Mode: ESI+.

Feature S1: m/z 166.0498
108.0447 [100.0] C6H6NO+ loss of C2H2O2
138.0549 [18.6] C7H8NO2+ loss of CO
80.0500 [13.2] C5H6N+ loss of C3H2O3
120.0810 [6.3]
ID: Ion formula C8H8NO3+; adduct and structure open. Estimated probability 0.99. RT 11.2 min.

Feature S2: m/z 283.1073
223.0866 [100.0] C14H11N2O+ loss of C2H4O2
251.0816 [69.1] C15H11N2O2+ loss of CH4O
283.1077 [60.5] C16H15N2O3+ (precursor)
185.0710 [23.8] C11H9N2O+ loss of C5H6O2
152.1071 [23.6]
167.1181 [20.4]
105.0703 [18.5] C8H9+
239.1393 [15.1]
95.0850 [8.5]
170.0813 [7.4]
81.0695 [7.1] C6H9+
110.0604 [7.0] C6H8NO+
142.0865 [6.6]
107.0860 [6.4] C8H11+
138.0905 [6.3]
265.1194 [6.2]
137.0708 [5.6] C7H9N2O+
179.1178 [5.6]
95.0486 [5.4] C6H7O+
207.0648 [4.9]
93.0694 [4.9] C7H9+
121.1014 [4.5]
109.1017 [4.3]
213.0659 [4.2] C12H9N2O2+ loss of C4H6O
135.1169 [4.2]
ID: Likely formula C16H14N2O3 ([M+H]+, ion C16H15N2O3+). Estimated probability 0.94. RT 11.2 min.
Candidates for C16H14N2O3 [M+H]+, with the chance of each: COC(=O)CCC(=O)c1nccc2c1[nH]c1ccccc12 (in silico), p=12%; not listed, p=88%

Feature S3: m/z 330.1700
191.0704 [100.0] C11H11O3+
144.0444 [93.4]
105.0703 [28.8] C8H9+
114.0553 [27.6]
141.0117 [24.3]
212.1071 [21.1] C14H14NO+
142.0500 [21.1]
244.1335 [17.8] C15H18NO2+ loss of C4H6O2
71.0863 [16.3] C5H11+
121.0650 [15.4] C8H9O+
273.0330 [13.5]
129.9959 [13.3]
125.0235 [12.5] C6H5O3+
213.0912 [12.2] C14H13O2+
109.0288 [11.6] C6H5O2+
101.0601 [11.3] C5H9O2+
161.0598 [11.3] C10H9O2+
330.1733 [10.7] C19H24NO4+ (precursor)
295.1330 [10.2] C19H19O3+ loss of H2O + NH3
81.0705 [8.9] C6H9+
256.1335 [8.4] C16H18NO2+ loss of C3H6O2
86.0607 [8.2]
174.0764 [7.7] C7H12NO4+
117.0701 [7.4] C9H9+
88.0763 [7.4]
91.0546 [7.0] C7H7+
115.0545 [7.0] C9H7+
95.0497 [6.8] C6H7O+
284.0483 [6.7]
120.0812 [6.6]
103.0547 [6.6] C8H7+
125.0599 [6.3] C7H9O2+
187.0174 [5.7]
107.0494 [5.6] C7H7O+
173.0598 [5.5] C11H9O2+
86.0971 [5.4]
ID: Ion formula C19H24NO4+; adduct and structure open. Estimated probability 0.99. RT 11.2 min.

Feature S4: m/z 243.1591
193.1224 [100.0] C12H17O2+ loss of CH6O2
211.1329 [71.0] C12H19O3+ loss of CH4O
81.0341 [67.0] C5H5O+
83.0861 [33.8] C6H11+
95.0496 [27.9] C6H7O+
175.1117 [24.8] C12H15O+ loss of CH8O3
81.0705 [19.5] C6H9+
91.0547 [18.5] C7H7+
83.0497 [18.4] C5H7O+
147.1168 [18.3] C11H15+ loss of C2H8O4
157.1012 [17.3] C12H13+ loss of CH10O4
105.0703 [17.1] C8H9+
111.0808 [16.0] C7H11O+
119.0858 [15.6] C9H11+
79.0549 [13.6] C6H7+
133.1013 [12.6] C10H13+
131.0856 [12.3] C10H11+
109.1015 [11.3] C8H13+
225.1478 [11.2]
129.0700 [10.5] C10H9+
93.0704 [9.3] C7H9+
107.0859 [8.0] C8H11+
121.1013 [7.4] C9H13+
97.1016 [7.1] C7H13+
85.0290 [7.1] C4H5O2+
95.0860 [6.8] C7H11+
149.0962 [6.5] C10H13O+ loss of C3H10O3
183.0995 [6.2]
226.0812 [5.6]
107.0495 [5.6] C7H7O+
127.1119 [5.1] C8H15O+
109.0651 [4.5] C7H9O+
165.1275 [4.3] C11H17O+ loss of C2H6O3
111.0444 [4.2] C6H7O2+
211.0575 [4.0]
ID: Likely formula C13H22O4 ([M+H]+, ion C13H23O4+). Estimated probability 0.95. RT 11.2 min.

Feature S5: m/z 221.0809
179.0703 [100.0] C10H11O3+ loss of C2H2O
141.0546 [35.5] C7H9O3+ loss of C5H4O
221.0808 [22.1] C12H13O4+ (precursor)
95.0496 [12.1] C6H7O+
123.0442 [5.8] C7H7O2+ loss of C5H6O2
105.0703 [4.3] C8H9+
ID: Ion formula C12H13O4+; adduct and structure open. Estimated probability 0.98. RT 11.2 min.

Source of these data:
Species named by the depositors: Streptomyces
Acquired on: Q Exactive
Genotype: wild type
Extract: methanol
Title: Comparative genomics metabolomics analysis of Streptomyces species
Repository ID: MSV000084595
